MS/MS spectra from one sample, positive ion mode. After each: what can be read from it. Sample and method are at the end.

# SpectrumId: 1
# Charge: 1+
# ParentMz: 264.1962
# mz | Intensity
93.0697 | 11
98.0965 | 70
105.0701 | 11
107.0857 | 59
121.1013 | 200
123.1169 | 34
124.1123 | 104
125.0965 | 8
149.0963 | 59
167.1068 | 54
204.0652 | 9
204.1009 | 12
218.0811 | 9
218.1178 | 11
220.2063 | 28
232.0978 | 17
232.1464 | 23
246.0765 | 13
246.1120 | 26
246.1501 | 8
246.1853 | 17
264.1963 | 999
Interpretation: Ion formula C16H26NO2+; adduct and structure open. Confidence 1.00. RT = 246 s.
Fragment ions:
- 93.0697 = C7H9+
- 98.0965 = C6H12N+
- 105.0701 = C8H9+
- 107.0857 = C8H11+
- 121.1013 = C9H13+
- 123.1169 = C9H15+
- 124.1123 = C8H14N+
- 149.0963 = C10H13O+
- 167.1068 = C10H15O2+ loss of C6H11N
- 220.2063 = C15H26N+ loss of CO2
- 232.1464 = C15H20O2+•
- 246.1853 = C16H24NO+ loss of H2O
- 264.1963 = C16H26NO2+ precursor

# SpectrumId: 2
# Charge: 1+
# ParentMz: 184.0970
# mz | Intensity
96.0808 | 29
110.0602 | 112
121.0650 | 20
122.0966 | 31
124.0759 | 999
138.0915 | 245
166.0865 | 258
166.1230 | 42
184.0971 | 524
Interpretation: Ion formula C9H14NO3+; adduct and structure open. Confidence 1.00. RT = 243 s.
Fragment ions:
- 110.0602 = C6H8NO+ loss of C3H6O2
- 124.0759 = C7H10NO+ loss of C2H4O2
- 138.0915 = C8H12NO+ loss of CH2O2
- 166.0865 = C9H12NO2+ loss of H2O
- 184.0971 = C9H14NO3+ precursor

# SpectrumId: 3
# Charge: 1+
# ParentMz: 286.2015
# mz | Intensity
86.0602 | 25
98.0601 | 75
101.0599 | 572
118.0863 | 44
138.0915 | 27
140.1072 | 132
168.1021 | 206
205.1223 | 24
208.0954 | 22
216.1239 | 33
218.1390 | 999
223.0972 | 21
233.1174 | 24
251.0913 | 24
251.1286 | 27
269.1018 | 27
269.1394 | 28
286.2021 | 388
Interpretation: Ion formula C15H28NO4+; adduct and structure open. Confidence 0.96. RT = 260 s.
Fragment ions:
- 98.0601 = C5H8NO+
- 101.0599 = C5H9O2+
- 118.0863 = C5H12NO2+
- 140.1072 = C8H14NO+
- 168.1021 = C9H14NO2+
- 218.1390 = C10H20NO4+ loss of C5H8
- 286.2021 = C15H28NO4+ precursor

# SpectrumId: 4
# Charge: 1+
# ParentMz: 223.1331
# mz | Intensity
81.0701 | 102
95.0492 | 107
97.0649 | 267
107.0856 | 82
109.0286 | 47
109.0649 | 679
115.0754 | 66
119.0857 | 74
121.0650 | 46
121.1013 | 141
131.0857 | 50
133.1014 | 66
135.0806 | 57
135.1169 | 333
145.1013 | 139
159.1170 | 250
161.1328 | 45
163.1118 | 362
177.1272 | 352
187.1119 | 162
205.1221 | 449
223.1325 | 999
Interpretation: Ion formula C13H19O3+; adduct and structure open. Confidence 1.00. RT = 263 s.
Fragment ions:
- 81.0701 = C6H9+
- 95.0492 = C6H7O+
- 97.0649 = C6H9O+
- 107.0856 = C8H11+
- 109.0286 = C6H5O2+
- 109.0649 = C7H9O+
- 115.0754 = C6H11O2+
- 119.0857 = C9H11+
- 121.0650 = C8H9O+
- 121.1013 = C9H13+
- 131.0857 = C10H11+ loss of C3H8O3
- 133.1014 = C10H13+ loss of C3H6O3
- 135.0806 = C9H11O+ loss of C4H8O2
- 135.1169 = C10H15+ loss of C3H4O3
- 145.1013 = C11H13+ loss of C2H6O3
- 159.1170 = C12H15+ loss of CH2O2 + H2O
- 161.1328 = C12H17+ loss of CH2O3
- 163.1118 = C11H15O+ loss of C2H4O2
- 177.1272 = C12H17O+ loss of CH2O2
- 187.1119 = C13H15O+ loss of 2 H2O
- 205.1221 = C13H17O2+ loss of H2O
- 223.1325 = C13H19O3+ precursor

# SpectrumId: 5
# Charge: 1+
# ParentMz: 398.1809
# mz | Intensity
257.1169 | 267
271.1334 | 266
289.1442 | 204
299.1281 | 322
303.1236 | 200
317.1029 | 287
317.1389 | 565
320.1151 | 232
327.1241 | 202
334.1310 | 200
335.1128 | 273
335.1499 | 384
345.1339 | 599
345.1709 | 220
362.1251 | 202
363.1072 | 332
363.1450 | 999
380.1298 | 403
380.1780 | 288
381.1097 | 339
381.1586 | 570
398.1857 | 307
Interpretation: Ion C19H28NO8+, likely [M+NH4]+ of C19H24O8; structure open. Confidence 0.95. RT = 264 s.
Fragment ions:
- 257.1169 = C16H17O3+
- 271.1334 = C17H19O3+
- 289.1442 = C17H21O4+
- 299.1281 = C18H19O4+ loss of CH9NO4
- 303.1236 = C17H19O5+ loss of C2H9NO3
- 317.1029 = C17H17O6+ loss of C2H11NO2
- 317.1389 = C18H21O5+ loss of CH7NO3
- 335.1128 = C17H19O7+ loss of C2H9NO
- 335.1499 = C18H23O6+ loss of CH5NO2
- 345.1339 = C19H21O6+ loss of 2 H2O + NH3
- 363.1450 = C19H23O7+ loss of H2O + NH3
- 398.1857 = C19H28NO8+ precursor

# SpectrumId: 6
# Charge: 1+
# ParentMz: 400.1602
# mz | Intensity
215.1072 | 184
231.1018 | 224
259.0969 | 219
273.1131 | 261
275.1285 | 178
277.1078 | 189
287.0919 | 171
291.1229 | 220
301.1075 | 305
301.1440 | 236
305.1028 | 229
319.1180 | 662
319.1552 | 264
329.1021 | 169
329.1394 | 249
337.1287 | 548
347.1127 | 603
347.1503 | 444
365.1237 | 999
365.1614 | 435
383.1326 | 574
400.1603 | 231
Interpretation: Ion C18H26NO9+, likely [M+NH4]+ of C18H22O9; structure open. Confidence 0.98. RT = 247 s.
Fragment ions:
- 215.1072 = C14H15O2+
- 231.1018 = C14H15O3+
- 259.0969 = C15H15O4+
- 273.1131 = C16H17O4+
- 275.1285 = C16H19O4+
- 277.1078 = C15H17O5+
- 287.0919 = C16H15O5+
- 291.1229 = C16H19O5+
- 301.1075 = C17H17O5+ loss of CH9NO4
- 305.1028 = C16H17O6+ loss of C2H9NO3
- 319.1180 = C17H19O6+ loss of CH7NO3
- 329.1021 = C18H17O6+ loss of H9NO3
- 337.1287 = C17H21O7+ loss of CH5NO2
- 347.1127 = C18H19O7+ loss of 2 H2O + NH3
- 365.1237 = C18H21O8+ loss of H2O + NH3
- 383.1326 = C18H23O9+ loss of NH3
- 400.1603 = C18H26NO9+ precursor

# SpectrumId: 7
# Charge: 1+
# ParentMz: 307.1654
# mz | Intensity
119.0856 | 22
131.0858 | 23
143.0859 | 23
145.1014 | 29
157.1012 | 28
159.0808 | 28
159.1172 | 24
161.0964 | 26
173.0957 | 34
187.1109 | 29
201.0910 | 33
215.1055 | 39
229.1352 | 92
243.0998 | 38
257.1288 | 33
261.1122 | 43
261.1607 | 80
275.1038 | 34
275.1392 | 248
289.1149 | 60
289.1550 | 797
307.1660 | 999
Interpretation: Ion C16H23N2O4+, likely [M+H]+ of C16H22N2O4; structure open. Confidence 0.75. RT = 252 s.
Fragment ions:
- 173.0957 = C12H13O+
- 201.0910 = C13H13O2+
- 257.1288 = C15H17N2O2+ loss of CH6O2
- 261.1122 = C15H17O4+ loss of CH6N2
- 261.1607 = C15H21N2O2+ loss of CH2O2
- 275.1392 = C15H19N2O3+ loss of CH4O
- 289.1550 = C16H21N2O3+ loss of H2O
- 307.1660 = C16H23N2O4+ precursor

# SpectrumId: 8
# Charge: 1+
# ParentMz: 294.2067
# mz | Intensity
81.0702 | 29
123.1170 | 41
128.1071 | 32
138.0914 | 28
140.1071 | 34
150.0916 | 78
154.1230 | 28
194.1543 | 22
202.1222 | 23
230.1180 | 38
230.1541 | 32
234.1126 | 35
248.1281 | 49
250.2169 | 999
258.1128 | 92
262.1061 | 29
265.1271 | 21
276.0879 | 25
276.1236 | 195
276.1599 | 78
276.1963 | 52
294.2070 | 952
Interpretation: Ion formula C17H28NO3+; adduct and structure open. Confidence 0.97. RT = 256 s.
Fragment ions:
- 123.1170 = C9H15+
- 150.0916 = C9H12NO+
- 250.2169 = C16H28NO+ loss of CO2
- 276.1963 = C17H26NO2+ loss of H2O
- 294.2070 = C17H28NO3+ precursor

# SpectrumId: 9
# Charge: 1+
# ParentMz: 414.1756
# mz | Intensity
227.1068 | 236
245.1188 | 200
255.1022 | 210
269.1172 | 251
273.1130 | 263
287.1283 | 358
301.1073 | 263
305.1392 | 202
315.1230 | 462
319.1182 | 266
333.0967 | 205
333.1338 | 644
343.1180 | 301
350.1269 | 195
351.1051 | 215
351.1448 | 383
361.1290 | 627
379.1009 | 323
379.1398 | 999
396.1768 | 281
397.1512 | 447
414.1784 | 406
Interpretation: Ion C19H28NO9+, likely [M+NH4]+ of C19H24O9; structure open. Confidence 0.96. RT = 248 s.
Fragment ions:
- 227.1068 = C15H15O2+
- 255.1022 = C16H15O3+
- 269.1172 = C17H17O3+
- 273.1130 = C16H17O4+
- 287.1283 = C17H19O4+
- 301.1073 = C17H17O5+
- 305.1392 = C17H21O5+
- 315.1230 = C18H19O5+ loss of CH9NO4
- 319.1182 = C17H19O6+ loss of C2H9NO3
- 333.0967 = C17H17O7+ loss of C2H11NO2
- 333.1338 = C18H21O6+ loss of CH7NO3
- 343.1180 = C19H19O6+ loss of H9NO3
- 351.1448 = C18H23O7+ loss of CH5NO2
- 361.1290 = C19H21O7+ loss of 2 H2O + NH3
- 379.1398 = C19H23O8+ loss of H2O + NH3
- 414.1784 = C19H28NO9+ precursor

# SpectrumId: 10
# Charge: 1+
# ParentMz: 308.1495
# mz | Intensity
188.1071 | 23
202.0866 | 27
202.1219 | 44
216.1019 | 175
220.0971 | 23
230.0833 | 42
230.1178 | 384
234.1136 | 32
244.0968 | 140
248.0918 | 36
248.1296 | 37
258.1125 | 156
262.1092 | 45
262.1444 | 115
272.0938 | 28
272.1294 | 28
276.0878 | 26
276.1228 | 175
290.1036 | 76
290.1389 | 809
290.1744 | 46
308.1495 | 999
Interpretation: Ion C16H22NO5+, likely [M+H]+ of C16H21NO5; structure open. Confidence 0.95. RT = 264 s.
Fragment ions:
- 202.1219 = C13H16NO+
- 216.1019 = C13H14NO2+ loss of C3H8O3
- 230.1178 = C14H16NO2+ loss of C2H6O3
- 244.0968 = C14H14NO3+ loss of C2H8O2
- 248.0918 = C13H14NO4+ loss of C3H8O
- 258.1125 = C15H16NO3+ loss of CH6O2
- 262.1444 = C15H20NO3+ loss of CH2O2
- 276.1228 = C15H18NO4+ loss of CH4O
- 290.1389 = C16H20NO4+ loss of H2O
- 308.1495 = C16H22NO5+ precursor

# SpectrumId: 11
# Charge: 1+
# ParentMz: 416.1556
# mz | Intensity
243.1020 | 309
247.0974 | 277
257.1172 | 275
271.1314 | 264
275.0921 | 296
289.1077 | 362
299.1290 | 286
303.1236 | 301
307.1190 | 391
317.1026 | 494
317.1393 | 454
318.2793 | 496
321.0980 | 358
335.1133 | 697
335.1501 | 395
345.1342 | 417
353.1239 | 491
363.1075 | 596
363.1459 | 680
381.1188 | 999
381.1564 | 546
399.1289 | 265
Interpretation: Ion C18H26NO10+, likely [M+NH4]+ of C18H22O10; structure open. Confidence 0.96. RT = 241 s.
Fragment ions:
- 243.1020 = C15H15O3+
- 247.0974 = C14H15O4+
- 257.1172 = C16H17O3+
- 275.0921 = C15H15O5+
- 289.1077 = C16H17O5+
- 303.1236 = C17H19O5+
- 317.1026 = C17H17O6+ loss of CH9NO4
- 321.0980 = C16H17O7+ loss of C2H9NO3
- 335.1133 = C17H19O7+ loss of CH7NO3
- 353.1239 = C17H21O8+ loss of CH5NO2
- 363.1075 = C18H19O8+ loss of 2 H2O + NH3
- 381.1188 = C18H21O9+ loss of H2O + NH3
- 399.1289 = C18H23O10+ loss of NH3

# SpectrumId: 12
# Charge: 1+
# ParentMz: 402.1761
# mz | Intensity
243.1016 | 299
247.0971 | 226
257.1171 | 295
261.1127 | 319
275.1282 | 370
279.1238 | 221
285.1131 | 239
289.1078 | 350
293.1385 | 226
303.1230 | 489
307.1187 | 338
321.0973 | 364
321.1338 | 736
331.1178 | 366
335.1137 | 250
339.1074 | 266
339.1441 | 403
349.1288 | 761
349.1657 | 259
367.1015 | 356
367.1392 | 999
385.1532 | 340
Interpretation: Ion C18H28NO9+, likely [M+NH4]+ of C18H24O9; structure open. Confidence 0.97. RT = 259 s.
Fragment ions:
- 243.1016 = C15H15O3+
- 257.1171 = C16H17O3+
- 261.1127 = C15H17O4+
- 275.1282 = C16H19O4+
- 279.1238 = C15H19O5+
- 285.1131 = C17H17O4+
- 289.1078 = C16H17O5+
- 293.1385 = C16H21O5+
- 303.1230 = C17H19O5+ loss of CH9NO4
- 307.1187 = C16H19O6+ loss of C2H9NO3
- 321.0973 = C16H17O7+ loss of C2H11NO2
- 321.1338 = C17H21O6+ loss of CH7NO3
- 331.1178 = C18H19O6+ loss of H9NO3
- 335.1137 = C17H19O7+ loss of CH9NO2
- 339.1074 = C16H19O8+ loss of C2H9NO
- 339.1441 = C17H23O7+ loss of CH5NO2
- 349.1288 = C18H21O7+ loss of 2 H2O + NH3
- 367.1392 = C18H23O8+ loss of H2O + NH3

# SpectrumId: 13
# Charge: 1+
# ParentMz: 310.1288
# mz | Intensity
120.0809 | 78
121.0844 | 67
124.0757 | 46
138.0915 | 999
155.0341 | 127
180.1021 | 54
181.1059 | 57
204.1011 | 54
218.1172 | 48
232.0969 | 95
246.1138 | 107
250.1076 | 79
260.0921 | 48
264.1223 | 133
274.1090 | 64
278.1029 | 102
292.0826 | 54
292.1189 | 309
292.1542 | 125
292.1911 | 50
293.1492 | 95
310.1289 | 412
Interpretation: Ion formula C15H20NO6+; adduct and structure open. Confidence 1.00. RT = 249 s.
Fragment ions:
- 120.0809 = C8H10N+
- 124.0757 = C7H10NO+
- 138.0915 = C8H12NO+
- 155.0341 = C7H7O4+
- 180.1021 = C10H14NO2+
- 204.1011 = C12H14NO2+
- 218.1172 = C13H16NO2+ loss of C2H4O4
- 232.0969 = C13H14NO3+ loss of C2H6O3
- 250.1076 = C13H16NO4+ loss of C2H4O2
- 260.0921 = C14H14NO4+ loss of CH6O2
- 264.1223 = C14H18NO4+ loss of CH2O2
- 278.1029 = C14H16NO5+ loss of CH4O
- 292.1189 = C15H18NO5+ loss of H2O
- 310.1289 = C15H20NO6+ precursor

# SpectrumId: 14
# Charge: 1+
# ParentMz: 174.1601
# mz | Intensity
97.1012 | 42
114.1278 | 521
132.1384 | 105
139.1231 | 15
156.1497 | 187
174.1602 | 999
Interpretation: Ion C8H20N3O+, likely [M+H]+ of C8H19N3O; structure open. Confidence 0.99. RT = 239 s.
Fragment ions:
- 97.1012 = C7H13+ loss of CH7N3O
- 114.1278 = C7H16N+ loss of CH4N2O
- 132.1384 = C7H18NO+ loss of CH2N2
- 156.1497 = C8H18N3+ loss of H2O
- 174.1602 = C8H20N3O+ precursor
Ranked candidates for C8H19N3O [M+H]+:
- 2-(6-hydroxyheptyl)guanidine, CC(O)CCCCCN=C(N)N: 0.09
- 2-(3-hydroxyheptyl)guanidine, CCCCC(O)CCN=C(N)N: 0.08
- none of these: 0.83

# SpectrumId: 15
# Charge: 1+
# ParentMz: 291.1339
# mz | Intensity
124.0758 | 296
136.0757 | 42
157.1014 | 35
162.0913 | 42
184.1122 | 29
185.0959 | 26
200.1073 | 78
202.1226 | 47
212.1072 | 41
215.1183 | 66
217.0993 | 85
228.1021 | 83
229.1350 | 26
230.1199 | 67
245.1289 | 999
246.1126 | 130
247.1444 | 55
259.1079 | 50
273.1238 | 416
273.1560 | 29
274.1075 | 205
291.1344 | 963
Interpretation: Ion formula C15H19N2O4+; adduct and structure open. Confidence 1.00. RT = 239 s.
Fragment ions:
- 124.0758 = C7H10NO+
- 136.0757 = C8H10NO+
- 162.0913 = C10H12NO+
- 200.1073 = C13H14NO+ loss of C2H5NO3
- 202.1226 = C13H16NO+ loss of C2H3NO3
- 212.1072 = C14H14NO+ loss of CH5NO3
- 215.1183 = C13H15N2O+ loss of C2H4O3
- 228.1021 = C14H14NO2+ loss of CH5NO2
- 245.1289 = C14H17N2O2+ loss of CH2O2
- 246.1126 = C14H16NO3+ loss of CH3NO
- 247.1444 = C14H19N2O2+ loss of CO2
- 259.1079 = C14H15N2O3+ loss of CH4O
- 273.1238 = C15H17N2O3+ loss of H2O
- 274.1075 = C15H16NO4+ loss of NH3
- 291.1344 = C15H19N2O4+ precursor

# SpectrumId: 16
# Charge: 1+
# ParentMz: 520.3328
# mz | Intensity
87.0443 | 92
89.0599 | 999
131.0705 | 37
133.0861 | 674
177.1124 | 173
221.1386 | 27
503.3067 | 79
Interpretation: Neutral formula C22H46O12 ([M+NH4]+); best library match undecaethylene glycol, SMILES OCCOCCOCCOCCOCCOCCOCCOCCOCCOCCOCCO. Compound class: Organooxygen compounds. RT = 258 s.
Fragment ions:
- 87.0443 = C4H7O2+
- 89.0599 = C4H9O2+ (*CCOCCO)
- 131.0705 = C6H11O3+
- 133.0861 = C6H13O3+ (*CCOCCOCCO)
- 177.1124 = C8H17O4+ (*CCOCCOCCOCCO)
- 221.1386 = C10H21O5+ (*CCOCCOCCOCCOCCO)
- 503.3067 = C22H47O12+ loss of NH3

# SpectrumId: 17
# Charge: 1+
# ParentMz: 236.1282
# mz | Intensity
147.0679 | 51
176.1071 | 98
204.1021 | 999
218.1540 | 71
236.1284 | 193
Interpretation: Ion C13H18NO3+, likely [M+H]+ of C13H17NO3; structure open. Confidence 0.88. RT = 240 s.
Fragment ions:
- 176.1071 = C11H14NO+ loss of C2H4O2
- 204.1021 = C12H14NO2+ loss of CH4O
- 236.1284 = C13H18NO3+ precursor

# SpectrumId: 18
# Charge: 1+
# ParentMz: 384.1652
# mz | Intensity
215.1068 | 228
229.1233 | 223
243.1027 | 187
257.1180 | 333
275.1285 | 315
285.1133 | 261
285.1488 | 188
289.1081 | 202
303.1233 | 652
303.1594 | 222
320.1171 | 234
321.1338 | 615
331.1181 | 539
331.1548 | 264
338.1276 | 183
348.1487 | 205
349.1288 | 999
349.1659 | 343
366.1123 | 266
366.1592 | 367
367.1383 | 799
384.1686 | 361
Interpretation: Ion C18H26NO8+, likely [M+NH4]+ of C18H22O8; structure open. Confidence 0.95. RT = 260 s.
Fragment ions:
- 215.1068 = C14H15O2+
- 229.1233 = C15H17O2+
- 243.1027 = C15H15O3+
- 257.1180 = C16H17O3+
- 275.1285 = C16H19O4+
- 285.1133 = C17H17O4+ loss of CH9NO4
- 289.1081 = C16H17O5+ loss of C2H9NO3
- 303.1233 = C17H19O5+ loss of CH7NO3
- 321.1338 = C17H21O6+ loss of CH5NO2
- 331.1181 = C18H19O6+ loss of 2 H2O + NH3
- 349.1288 = C18H21O7+ loss of H2O + NH3
- 367.1383 = C18H23O8+ loss of NH3
- 384.1686 = C18H26NO8+ precursor

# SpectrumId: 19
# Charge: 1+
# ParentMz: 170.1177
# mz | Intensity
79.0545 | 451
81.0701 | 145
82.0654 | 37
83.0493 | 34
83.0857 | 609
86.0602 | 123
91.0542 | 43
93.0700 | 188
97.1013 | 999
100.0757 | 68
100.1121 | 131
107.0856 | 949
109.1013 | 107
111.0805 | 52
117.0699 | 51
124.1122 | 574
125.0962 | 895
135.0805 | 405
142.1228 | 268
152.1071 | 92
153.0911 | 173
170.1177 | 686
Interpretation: Ion formula C9H16NO2+; adduct and structure open. Confidence 1.00. RT = 245 s.
Fragment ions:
- 79.0545 = C6H7+ loss of C3H9NO2
- 81.0701 = C6H9+ loss of C3H7NO2
- 83.0857 = C6H11+ loss of C3H5NO2
- 86.0602 = C4H8NO+ loss of C5H8O
- 91.0542 = C7H7+ loss of C2H9NO2
- 93.0700 = C7H9+ loss of C2H7NO2
- 97.1013 = C7H13+ loss of C2H3NO2
- 100.0757 = C5H10NO+ loss of C4H6O
- 100.1121 = C6H14N+ loss of C3H2O2
- 107.0856 = C8H11+ loss of CH5NO2
- 109.1013 = C8H13+ loss of CH3NO2
- 111.0805 = C7H11O+ loss of C2H5NO
- 117.0699 = C9H9+ loss of 2 H2O + NH3
- 124.1122 = C8H14N+ loss of CH2O2
- 125.0962 = C8H13O+ loss of CH3NO
- 135.0805 = C9H11O+ loss of H2O + NH3
- 142.1228 = C8H16NO+ loss of CO
- 152.1071 = C9H14NO+ loss of H2O
- 153.0911 = C9H13O2+ loss of NH3
- 170.1177 = C9H16NO2+ precursor

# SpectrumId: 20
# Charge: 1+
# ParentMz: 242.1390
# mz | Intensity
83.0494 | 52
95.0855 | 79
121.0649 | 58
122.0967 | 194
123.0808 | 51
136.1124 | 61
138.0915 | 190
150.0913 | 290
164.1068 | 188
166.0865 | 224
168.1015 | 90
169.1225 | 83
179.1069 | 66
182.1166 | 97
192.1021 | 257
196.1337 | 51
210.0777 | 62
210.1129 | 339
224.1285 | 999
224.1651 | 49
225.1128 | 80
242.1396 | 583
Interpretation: Ion C12H20NO4+, likely [M+H]+ of C12H19NO4; structure open. Confidence 0.90. RT = 251 s.
Fragment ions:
- 83.0494 = C5H7O+
- 95.0855 = C7H11+
- 121.0649 = C8H9O+
- 122.0967 = C8H12N+
- 123.0808 = C8H11O+
- 136.1124 = C9H14N+
- 138.0915 = C8H12NO+
- 150.0913 = C9H12NO+ loss of C3H8O3
- 164.1068 = C10H14NO+ loss of C2H6O3
- 166.0865 = C9H12NO2+ loss of C3H8O2
- 168.1015 = C9H14NO2+ loss of C3H6O2
- 169.1225 = C10H17O2+ loss of C2H3NO2
- 179.1069 = C11H15O2+ loss of CH5NO2
- 192.1021 = C11H14NO2+ loss of CH6O2
- 196.1337 = C11H18NO2+ loss of CH2O2
- 210.1129 = C11H16NO3+ loss of CH4O
- 224.1285 = C12H18NO3+ loss of H2O
- 225.1128 = C12H17O4+ loss of NH3
- 242.1396 = C12H20NO4+ precursor

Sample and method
Source given for the study: environmental samples
Acquired on: Q Exactive
Sample: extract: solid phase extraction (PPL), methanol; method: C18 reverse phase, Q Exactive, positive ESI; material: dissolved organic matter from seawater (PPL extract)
Data set: Lab ETNP 2017 and 2018
